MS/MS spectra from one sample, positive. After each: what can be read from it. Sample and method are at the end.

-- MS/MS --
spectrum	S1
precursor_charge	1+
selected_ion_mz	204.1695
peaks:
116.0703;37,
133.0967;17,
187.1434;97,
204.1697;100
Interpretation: Ion formula C9H22N3O2+; adduct and structure open. RT 443 s.
Chance of each structure for C9H21N3O2 [M+H]+: methyl N-[3-(4-aminobutylamino)propyl]carbamate, COC(=O)NCCCNCCCCN 10%; NCCCNCCCCNC(=O)CO (in silico) 3%; methyl N-[4-(3-aminopropylamino)butyl]carbamate, COC(=O)NCCCCNCCCN (in silico) 3%; none of these 84%

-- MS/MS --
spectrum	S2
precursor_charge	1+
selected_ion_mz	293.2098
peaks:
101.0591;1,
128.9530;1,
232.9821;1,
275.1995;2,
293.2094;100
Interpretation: Ion formula C18H29O3+; adduct and structure open. RT 421 s.

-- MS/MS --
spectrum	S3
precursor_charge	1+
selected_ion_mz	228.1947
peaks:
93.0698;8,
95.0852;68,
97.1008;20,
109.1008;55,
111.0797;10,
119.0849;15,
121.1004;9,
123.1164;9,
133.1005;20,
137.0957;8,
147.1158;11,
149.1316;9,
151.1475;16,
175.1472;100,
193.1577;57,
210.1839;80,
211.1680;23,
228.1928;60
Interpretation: Ion formula C13H26NO2+; adduct and structure open. Class: Fatty Acyls. RT 320 s.

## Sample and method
Species: Mus musculus
Instrument: LTQ Orbitrap Velos
Study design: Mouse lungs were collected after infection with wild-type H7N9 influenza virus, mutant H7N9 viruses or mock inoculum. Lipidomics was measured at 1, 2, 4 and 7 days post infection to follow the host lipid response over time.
This injection: method: lipidomics LC-MS/MS positive mode, LTQ Orbitrap Velos; material: lung; time: 1 days
Title: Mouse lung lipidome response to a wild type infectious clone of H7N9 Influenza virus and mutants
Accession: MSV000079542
